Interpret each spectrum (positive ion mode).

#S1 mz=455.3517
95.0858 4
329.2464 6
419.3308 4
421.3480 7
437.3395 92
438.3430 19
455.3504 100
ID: Ion formula C30H47O3+; adduct and structure open. Retention 746 s.
Peak assignments: 455.3504: C30H47O3+ (precursor) | 437.3395: C30H45O2+ (H2O lost) | 419.3308: C30H43O+ (2 H2O lost) | 329.2464: C22H33O2+ (C8H14O lost) | 95.0858: C7H11+

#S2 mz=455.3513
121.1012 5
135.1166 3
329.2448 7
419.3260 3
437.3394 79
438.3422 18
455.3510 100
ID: Ion formula C30H47O3+; adduct and structure open. Retention 748 s.
Peak assignments: 455.3510: C30H47O3+ (precursor) | 437.3394: C30H45O2+ (H2O lost) | 329.2448: C22H33O2+ (C8H14O lost) | 135.1166: C10H15+

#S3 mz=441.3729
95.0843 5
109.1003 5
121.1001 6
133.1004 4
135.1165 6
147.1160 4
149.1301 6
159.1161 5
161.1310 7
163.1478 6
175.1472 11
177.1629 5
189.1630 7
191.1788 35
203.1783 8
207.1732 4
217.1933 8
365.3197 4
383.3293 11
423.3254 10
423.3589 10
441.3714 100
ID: Ion formula C30H49O2+; adduct and structure open. Likely class: Prenol lipids. Retention 749 s.
Peak assignments: 441.3714: C30H49O2+ (precursor) | 423.3589: C30H47O+ (H2O lost) | 383.3293: C27H43O+ (C3H6O lost) | 365.3197: C27H41+ (C3H8O2 lost) | 217.1933: C16H25+ | 207.1732: C14H23O+ | 203.1783: C15H23+ | 191.1788: C14H23+ | 189.1630: C14H21+ | 177.1629: C13H21+ | 175.1472: C13H19+ | 163.1478: C12H19+ | 159.1161: C12H15+ | 147.1160: C11H15+ | 135.1165: C10H15+ | 109.1003: C8H13+ | 95.0843: C7H11+

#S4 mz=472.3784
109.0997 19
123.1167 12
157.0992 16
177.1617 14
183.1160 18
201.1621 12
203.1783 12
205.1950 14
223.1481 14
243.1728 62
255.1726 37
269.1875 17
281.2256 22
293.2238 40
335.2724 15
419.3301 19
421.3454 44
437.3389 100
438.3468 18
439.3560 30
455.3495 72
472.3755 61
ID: Ion formula C30H50NO3+; adduct and structure open. Retention 749 s.
Peak assignments: 472.3755: C30H50NO3+ (precursor) | 455.3495: C30H47O3+ (NH3 lost) | 438.3468: C30H46O2+• | 437.3389: C30H45O2+ (H2O + NH3 lost) | 419.3301: C30H43O+ (2 H2O + NH3 lost) | 281.2256: C21H29+ (C9H21NO3 lost) | 269.1875: C19H25O+ | 255.1726: C18H23O+ | 243.1728: C17H23O+ | 223.1481: C17H19+ | 205.1950: C15H25+ | 203.1783: C15H23+ | 201.1621: C15H21+ | 183.1160: C14H15+ | 123.1167: C9H15+ | 109.0997: C8H13+

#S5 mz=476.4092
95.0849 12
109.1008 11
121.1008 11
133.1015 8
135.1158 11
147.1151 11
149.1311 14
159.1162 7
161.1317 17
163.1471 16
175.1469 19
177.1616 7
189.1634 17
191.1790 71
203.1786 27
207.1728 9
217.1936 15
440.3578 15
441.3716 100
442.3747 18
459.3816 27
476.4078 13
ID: Ion formula C30H54NO3+; adduct and structure open. Retention 750 s.
Peak assignments: 476.4078: C30H54NO3+ (precursor) | 459.3816: C30H51O3+ (NH3 lost) | 441.3716: C30H49O2+ (H2O + NH3 lost) | 217.1936: C16H25+ | 207.1728: C14H23O+ | 203.1786: C15H23+ | 191.1790: C14H23+ | 189.1634: C14H21+ | 175.1469: C13H19+ | 163.1471: C12H19+ | 159.1162: C12H15+ | 135.1158: C10H15+ | 109.1008: C8H13+ | 95.0849: C7H11+

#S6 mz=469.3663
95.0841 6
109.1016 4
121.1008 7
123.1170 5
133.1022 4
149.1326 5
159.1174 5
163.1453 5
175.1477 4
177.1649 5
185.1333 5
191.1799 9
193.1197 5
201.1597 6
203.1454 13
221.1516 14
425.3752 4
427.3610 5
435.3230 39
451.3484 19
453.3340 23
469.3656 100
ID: Ion formula C31H49O3+; adduct and structure open. Retention 751 s.
Peak assignments: 469.3656: C31H49O3+ (precursor) | 453.3340: C30H45O3+ (CH4 lost) | 435.3230: C30H43O2+ (CH6O lost) | 425.3752: C30H49O+ (CO2 lost) | 221.1516: C14H21O2+ | 175.1477: C13H19+ | 123.1170: C9H15+ | 109.1016: C8H13+

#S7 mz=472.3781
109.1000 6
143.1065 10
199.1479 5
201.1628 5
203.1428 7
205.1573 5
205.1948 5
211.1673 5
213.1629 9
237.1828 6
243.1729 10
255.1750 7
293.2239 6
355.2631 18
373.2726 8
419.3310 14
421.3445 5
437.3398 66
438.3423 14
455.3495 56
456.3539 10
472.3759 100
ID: Tentative composition C30H50NO3+. Retention 757 s.
Peak assignments: 472.3759: C30H50NO3+ (precursor) | 455.3495: C30H47O3+ (NH3 lost) | 437.3398: C30H45O2+ (H2O + NH3 lost) | 419.3310: C30H43O+ (2 H2O + NH3 lost) | 373.2726: C24H37O3+ (C6H13N lost) | 355.2631: C24H35O2+ (C6H15NO lost) | 243.1729: C17H23O+ | 237.1828: C15H25O2+ | 213.1629: C16H21+ | 211.1673: C13H23O2+ | 205.1948: C15H25+ | 205.1573: C14H21O+ | 203.1428: C14H19O+ | 201.1628: C15H21+ | 199.1479: C15H19+ | 143.1065: C8H15O2+ | 109.1000: C8H13+

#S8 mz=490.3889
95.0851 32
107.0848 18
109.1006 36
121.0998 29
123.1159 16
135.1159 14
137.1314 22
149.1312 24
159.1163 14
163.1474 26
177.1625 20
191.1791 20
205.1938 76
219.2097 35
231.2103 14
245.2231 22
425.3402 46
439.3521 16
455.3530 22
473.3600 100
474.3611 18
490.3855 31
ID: Ion formula C30H52NO4+; adduct and structure open. Retention 758 s.
Peak assignments: 490.3855: C30H52NO4+ (precursor) | 473.3600: C30H49O4+ (NH3 lost) | 425.3402: C29H45O2+ (CH7NO2 lost) | 231.2103: C17H27+ | 219.2097: C16H27+ | 205.1938: C15H25+ | 191.1791: C14H23+ | 177.1625: C13H21+ | 163.1474: C12H19+ | 159.1163: C12H15+ | 137.1314: C10H17+ | 135.1159: C10H15+ | 123.1159: C9H15+ | 109.1006: C8H13+ | 107.0848: C8H11+ | 95.0851: C7H11+

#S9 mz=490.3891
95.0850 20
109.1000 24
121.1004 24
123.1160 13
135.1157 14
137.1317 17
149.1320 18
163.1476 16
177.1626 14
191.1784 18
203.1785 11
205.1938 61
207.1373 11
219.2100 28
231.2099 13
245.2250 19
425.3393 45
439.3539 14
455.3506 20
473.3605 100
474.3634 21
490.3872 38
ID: Ion formula C30H52NO4+; adduct and structure open. Retention 758 s.
Peak assignments: 490.3872: C30H52NO4+ (precursor) | 473.3605: C30H49O4+ (NH3 lost) | 455.3506: C30H47O3+ (H2O + NH3 lost) | 425.3393: C29H45O2+ (CH7NO2 lost) | 245.2250: C18H29+ | 231.2099: C17H27+ | 219.2100: C16H27+ | 207.1373: C13H19O2+ | 205.1938: C15H25+ | 203.1785: C15H23+ | 191.1784: C14H23+ | 177.1626: C13H21+ | 163.1476: C12H19+ | 137.1317: C10H17+ | 135.1157: C10H15+ | 123.1160: C9H15+ | 109.1000: C8H13+ | 95.0850: C7H11+

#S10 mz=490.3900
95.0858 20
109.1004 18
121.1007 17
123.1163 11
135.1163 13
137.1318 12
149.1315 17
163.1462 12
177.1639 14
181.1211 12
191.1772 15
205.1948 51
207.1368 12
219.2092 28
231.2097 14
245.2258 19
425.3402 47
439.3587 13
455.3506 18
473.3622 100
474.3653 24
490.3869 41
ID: C30H52NO4+; most likely C30H48O4 as [M+NH4]+. No structure assigned. Retention 759 s.
Peak assignments: 490.3869: C30H52NO4+ (precursor) | 473.3622: C30H49O4+ (NH3 lost) | 455.3506: C30H47O3+ (H2O + NH3 lost) | 425.3402: C29H45O2+ (CH7NO2 lost) | 245.2258: C18H29+ | 231.2097: C17H27+ | 219.2092: C16H27+ | 207.1368: C13H19O2+ | 205.1948: C15H25+ | 181.1211: C11H17O2+ | 177.1639: C13H21+ | 137.1318: C10H17+ | 135.1163: C10H15+ | 123.1163: C9H15+ | 109.1004: C8H13+ | 95.0858: C7H11+

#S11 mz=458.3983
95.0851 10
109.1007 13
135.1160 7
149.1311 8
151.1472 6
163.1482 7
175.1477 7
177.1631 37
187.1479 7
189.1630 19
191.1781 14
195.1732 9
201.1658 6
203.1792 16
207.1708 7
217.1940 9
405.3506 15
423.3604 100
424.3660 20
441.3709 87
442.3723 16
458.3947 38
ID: Ion formula C30H52NO2+; adduct and structure open. Retention 760 s.
Peak assignments: 458.3947: C30H52NO2+ (precursor) | 441.3709: C30H49O2+ (NH3 lost) | 423.3604: C30H47O+ (H2O + NH3 lost) | 405.3506: C30H45+ (2 H2O + NH3 lost) | 217.1940: C16H25+ | 203.1792: C15H23+ | 195.1732: C13H23O+ | 191.1781: C14H23+ | 189.1630: C14H21+ | 187.1479: C14H19+ | 177.1631: C13H21+ | 175.1477: C13H19+ | 163.1482: C12H19+ | 151.1472: C11H19+ | 135.1160: C10H15+ | 109.1007: C8H13+ | 95.0851: C7H11+

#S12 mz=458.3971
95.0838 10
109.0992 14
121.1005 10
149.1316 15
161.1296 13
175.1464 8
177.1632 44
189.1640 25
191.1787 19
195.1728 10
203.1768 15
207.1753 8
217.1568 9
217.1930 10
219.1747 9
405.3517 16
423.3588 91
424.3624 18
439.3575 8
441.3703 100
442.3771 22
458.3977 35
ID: C30H52NO2+; most likely C30H48O2 as [M+NH4]+. No structure assigned. Retention 763 s.
Peak assignments: 458.3977: C30H52NO2+ (precursor) | 442.3771: C30H50O2+• | 441.3703: C30H49O2+ (NH3 lost) | 423.3588: C30H47O+ (H2O + NH3 lost) | 405.3517: C30H45+ (2 H2O + NH3 lost) | 217.1930: C16H25+ | 217.1568: C15H21O+ | 195.1728: C13H23O+ | 191.1787: C14H23+ | 189.1640: C14H21+ | 177.1632: C13H21+ | 175.1464: C13H19+

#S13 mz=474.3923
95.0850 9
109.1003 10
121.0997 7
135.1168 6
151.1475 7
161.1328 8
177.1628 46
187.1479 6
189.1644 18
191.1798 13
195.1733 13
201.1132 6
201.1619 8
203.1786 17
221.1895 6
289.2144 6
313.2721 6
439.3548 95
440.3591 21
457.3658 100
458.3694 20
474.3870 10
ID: Ion formula C30H52NO3+; adduct and structure open. Retention 765 s.
Peak assignments: 474.3870: C30H52NO3+ (precursor) | 457.3658: C30H49O3+ (NH3 lost) | 439.3548: C30H47O2+ (H2O + NH3 lost) | 313.2721: C19H37O3+ (C11H15N lost) | 289.2144: C19H29O2+ (C11H23NO lost) | 221.1895: C15H25O+ | 203.1786: C15H23+ | 201.1619: C15H21+ | 195.1733: C13H23O+ | 187.1479: C14H19+ | 177.1628: C13H21+ | 151.1475: C11H19+ | 135.1168: C10H15+ | 109.1003: C8H13+ | 95.0850: C7H11+

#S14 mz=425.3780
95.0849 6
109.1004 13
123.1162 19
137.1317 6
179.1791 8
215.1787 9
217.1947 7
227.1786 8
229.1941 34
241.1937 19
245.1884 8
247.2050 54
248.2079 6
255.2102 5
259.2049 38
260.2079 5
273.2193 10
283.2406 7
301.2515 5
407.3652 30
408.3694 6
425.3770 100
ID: Ion formula C30H49O+; adduct and structure open. Retention 767 s.
Peak assignments: 425.3770: C30H49O+ (precursor) | 407.3652: C30H47+ (H2O lost) | 301.2515: C21H33O+ (C9H16 lost) | 283.2406: C21H31+ (C9H18O lost) | 273.2193: C19H29O+ (C11H20 lost) | 259.2049: C18H27O+ (C12H22 lost) | 255.2102: C19H27+ (C11H22O lost) | 247.2050: C17H27O+ (C13H22 lost) | 245.1884: C17H25O+ (C13H24 lost) | 241.1937: C18H25+ (C12H24O lost) | 229.1941: C17H25+ (C13H24O lost) | 227.1786: C17H23+ (C13H26O lost) | 217.1947: C16H25+ | 215.1787: C16H23+ | 179.1791: C13H23+ | 137.1317: C10H17+ | 123.1162: C9H15+ | 109.1004: C8H13+ | 95.0849: C7H11+

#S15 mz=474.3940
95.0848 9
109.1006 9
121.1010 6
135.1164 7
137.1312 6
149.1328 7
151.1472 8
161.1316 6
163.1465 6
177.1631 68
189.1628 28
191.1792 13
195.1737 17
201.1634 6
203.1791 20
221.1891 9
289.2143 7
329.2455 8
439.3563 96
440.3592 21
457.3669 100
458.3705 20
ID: Ion formula C30H52NO3+; adduct and structure open. Retention 767 s.
Peak assignments: 457.3669: C30H49O3+ (NH3 lost) | 439.3563: C30H47O2+ (H2O + NH3 lost) | 329.2455: C22H33O2+ (C8H19NO lost) | 289.2143: C19H29O2+ (C11H23NO lost) | 221.1891: C15H25O+ | 203.1791: C15H23+ | 201.1634: C15H21+ | 195.1737: C13H23O+ | 191.1792: C14H23+ | 189.1628: C14H21+ | 177.1631: C13H21+ | 163.1465: C12H19+ | 151.1472: C11H19+ | 137.1312: C10H17+ | 135.1164: C10H15+ | 109.1006: C8H13+ | 95.0848: C7H11+

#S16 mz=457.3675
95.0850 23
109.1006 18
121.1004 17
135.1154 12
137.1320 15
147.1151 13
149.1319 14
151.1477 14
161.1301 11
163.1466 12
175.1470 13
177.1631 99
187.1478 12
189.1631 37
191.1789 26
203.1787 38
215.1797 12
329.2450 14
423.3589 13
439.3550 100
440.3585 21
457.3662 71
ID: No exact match. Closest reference: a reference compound, C=C(C)C1CCC2(COC(C)=O)CCC3(C)C(CCC4C5(C)CCC(=O)C(C)(C)C5CCC43C)C12 ([M+H]+ 483.3833), shifted by -26.0157 (-C2H2). 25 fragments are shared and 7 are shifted. Likely C30H48O3, observed as [M+H]+. Likely change: C2H2 fewer. The link is tentative. May be an in-source fragment of S13. Retention 767 s.
Peak assignments: 457.3662: C30H49O3+ (precursor) | 439.3550: C30H47O2+ (H2O lost) | 215.1797: C16H23+ | 203.1787: C15H23+ | 191.1789: C14H23+ | 189.1631: C14H21+ | 187.1478: C14H19+ | 177.1631: C13H21+ | 175.1470: C13H19+ | 163.1466: C12H19+ | 151.1477: C11H19+ | 137.1320: C10H17+ | 135.1154: C10H15+ | 109.1006: C8H13+ | 95.0850: C7H11+

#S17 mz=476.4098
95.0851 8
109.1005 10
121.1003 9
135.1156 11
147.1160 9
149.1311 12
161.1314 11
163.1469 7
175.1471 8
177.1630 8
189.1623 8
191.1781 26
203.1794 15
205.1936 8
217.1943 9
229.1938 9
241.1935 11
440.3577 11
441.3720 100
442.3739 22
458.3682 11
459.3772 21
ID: C30H54NO3+; most likely C30H50O3 as [M+NH4]+. No structure assigned. Retention 773 s.
Peak assignments: 441.3720: C30H49O2+ (H2O + NH3 lost) | 241.1935: C18H25+ | 229.1938: C17H25+ | 217.1943: C16H25+ | 205.1936: C15H25+ | 203.1794: C15H23+ | 191.1781: C14H23+ | 189.1623: C14H21+ | 177.1630: C13H21+ | 175.1471: C13H19+ | 163.1469: C12H19+ | 147.1160: C11H15+ | 135.1156: C10H15+ | 109.1005: C8H13+ | 95.0851: C7H11+

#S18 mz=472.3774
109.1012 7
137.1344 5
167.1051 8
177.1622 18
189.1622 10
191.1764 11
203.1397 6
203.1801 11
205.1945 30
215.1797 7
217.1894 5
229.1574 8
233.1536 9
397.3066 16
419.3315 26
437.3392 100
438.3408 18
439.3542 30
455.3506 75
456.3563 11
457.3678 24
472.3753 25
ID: Ion formula C30H50NO3+; adduct and structure open. Retention 773 s.
Peak assignments: 472.3753: C30H50NO3+ (precursor) | 455.3506: C30H47O3+ (NH3 lost) | 437.3392: C30H45O2+ (H2O + NH3 lost) | 397.3066: C27H41O2+ (C3H9NO lost) | 233.1536: C15H21O2+ | 229.1574: C16H21O+ | 215.1797: C16H23+ | 205.1945: C15H25+ | 189.1622: C14H21+ | 177.1622: C13H21+ | 167.1051: C10H15O2+ | 109.1012: C8H13+

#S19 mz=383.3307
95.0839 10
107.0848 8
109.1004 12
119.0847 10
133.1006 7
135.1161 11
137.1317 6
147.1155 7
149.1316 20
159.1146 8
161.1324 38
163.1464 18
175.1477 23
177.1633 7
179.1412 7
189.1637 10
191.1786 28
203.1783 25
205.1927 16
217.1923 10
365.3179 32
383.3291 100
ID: Ion formula C27H43O+; adduct and structure open. Retention 774 s.
Peak assignments: 383.3291: C27H43O+ (precursor) | 365.3179: C27H41+ (H2O lost) | 203.1783: C15H23+ (C12H20O lost) | 191.1786: C14H23+ (C13H20O lost) | 189.1637: C14H21+ (C13H22O lost) | 179.1412: C12H19O+ | 177.1633: C13H21+ | 175.1477: C13H19+ | 163.1464: C12H19+ | 147.1155: C11H15+ | 137.1317: C10H17+ | 135.1161: C10H15+ | 119.0847: C9H11+ | 109.1004: C8H13+ | 107.0848: C8H11+

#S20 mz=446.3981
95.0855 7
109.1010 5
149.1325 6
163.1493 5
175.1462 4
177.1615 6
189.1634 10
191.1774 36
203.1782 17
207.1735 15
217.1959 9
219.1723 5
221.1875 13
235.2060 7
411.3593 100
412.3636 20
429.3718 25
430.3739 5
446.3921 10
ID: C29H52NO2+; most likely C29H48O2 as [M+NH4]+. No structure assigned. Retention 774 s.
Peak assignments: 446.3921: C29H52NO2+ (precursor) | 429.3718: C29H49O2+ (NH3 lost) | 411.3593: C29H47O+ (H2O + NH3 lost) | 219.1723: C15H23O+ | 207.1735: C14H23O+ | 203.1782: C15H23+ | 189.1634: C14H21+ | 109.1010: C8H13+ | 95.0855: C7H11+

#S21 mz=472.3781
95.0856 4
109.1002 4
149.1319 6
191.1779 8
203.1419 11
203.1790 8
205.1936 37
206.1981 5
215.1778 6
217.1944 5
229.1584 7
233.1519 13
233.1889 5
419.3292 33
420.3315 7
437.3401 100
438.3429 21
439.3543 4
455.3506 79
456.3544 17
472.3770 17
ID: Ion formula C30H50NO3+; adduct and structure open. Retention 778 s.
Peak assignments: 472.3770: C30H50NO3+ (precursor) | 455.3506: C30H47O3+ (NH3 lost) | 437.3401: C30H45O2+ (H2O + NH3 lost) | 419.3292: C30H43O+ (2 H2O + NH3 lost) | 233.1889: C16H25O+ | 233.1519: C15H21O2+ | 229.1584: C16H21O+ | 217.1944: C16H25+ | 215.1778: C16H23+ | 205.1936: C15H25+ | 203.1790: C15H23+ | 203.1419: C14H19O+ | 191.1779: C14H23+ | 109.1002: C8H13+ | 95.0856: C7H11+

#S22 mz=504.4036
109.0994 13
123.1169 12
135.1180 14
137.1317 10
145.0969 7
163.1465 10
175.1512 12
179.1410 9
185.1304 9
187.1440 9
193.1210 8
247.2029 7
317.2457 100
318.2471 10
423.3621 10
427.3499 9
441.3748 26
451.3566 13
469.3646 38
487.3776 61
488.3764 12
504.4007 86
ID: Ion formula C31H54NO4+; adduct and structure open. Retention 780 s.
Peak assignments: 504.4007: C31H54NO4+ (precursor) | 487.3776: C31H51O4+ (NH3 lost) | 469.3646: C31H49O3+ (H2O + NH3 lost) | 451.3566: C31H47O2+ (2 H2O + NH3 lost) | 423.3621: C30H47O+ (CH7NO3 lost) | 317.2457: C21H33O2+ (C10H21NO2 lost) | 193.1210: C12H17O2+ | 163.1465: C12H19+ | 137.1317: C10H17+ | 123.1169: C9H15+

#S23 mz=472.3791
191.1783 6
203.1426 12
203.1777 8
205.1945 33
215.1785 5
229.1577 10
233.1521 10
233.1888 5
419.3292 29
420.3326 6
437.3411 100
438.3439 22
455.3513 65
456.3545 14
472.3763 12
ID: C30H50NO3+; most likely C30H46O3 as [M+NH4]+. No structure assigned. Retention 781 s.
Peak assignments: 472.3763: C30H50NO3+ (precursor) | 455.3513: C30H47O3+ (NH3 lost) | 437.3411: C30H45O2+ (H2O + NH3 lost) | 419.3292: C30H43O+ (2 H2O + NH3 lost) | 233.1888: C16H25O+ | 233.1521: C15H21O2+ | 229.1577: C16H21O+ | 215.1785: C16H23+ | 205.1945: C15H25+ | 203.1777: C15H23+ | 203.1426: C14H19O+ | 191.1783: C14H23+

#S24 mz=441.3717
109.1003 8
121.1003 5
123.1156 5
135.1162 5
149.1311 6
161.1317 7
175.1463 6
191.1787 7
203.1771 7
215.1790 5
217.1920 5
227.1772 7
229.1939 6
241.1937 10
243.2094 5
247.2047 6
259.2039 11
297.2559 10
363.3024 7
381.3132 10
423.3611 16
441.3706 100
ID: Ion formula C30H49O2+; adduct and structure open. Retention 781 s.
Peak assignments: 441.3706: C30H49O2+ (precursor) | 423.3611: C30H47O+ (H2O lost) | 381.3132: C27H41O+ (C3H8O lost) | 363.3024: C27H39+ (C3H10O2 lost) | 297.2559: C22H33+ (C8H16O2 lost) | 259.2039: C18H27O+ (C12H22O lost) | 247.2047: C17H27O+ (C13H22O lost) | 243.2094: C18H27+ (C12H22O2 lost) | 241.1937: C18H25+ | 229.1939: C17H25+ | 227.1772: C17H23+ | 215.1790: C16H23+ | 191.1787: C14H23+ | 175.1463: C13H19+ | 135.1162: C10H15+ | 123.1156: C9H15+ | 109.1003: C8H13+

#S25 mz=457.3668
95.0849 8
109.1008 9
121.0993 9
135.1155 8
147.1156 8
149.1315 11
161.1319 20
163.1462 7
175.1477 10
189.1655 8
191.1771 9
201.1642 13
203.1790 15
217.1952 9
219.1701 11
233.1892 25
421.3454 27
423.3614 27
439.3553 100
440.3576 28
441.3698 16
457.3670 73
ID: Ion formula C30H49O3+; adduct and structure open. Retention 782 s.
Peak assignments: 457.3670: C30H49O3+ (precursor) | 439.3553: C30H47O2+ (H2O lost) | 421.3454: C30H45O+ (2 H2O lost) | 233.1892: C16H25O+ | 217.1952: C16H25+ | 203.1790: C15H23+ | 175.1477: C13H19+ | 147.1156: C11H15+ | 135.1155: C10H15+ | 109.1008: C8H13+ | 95.0849: C7H11+

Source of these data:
Organism or sample type: Euphorbia myrsinites
Mass spectrometer: Maxis II q-TOF
Preparation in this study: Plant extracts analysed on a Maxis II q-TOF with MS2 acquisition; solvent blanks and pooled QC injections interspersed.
Study: Various plant parts
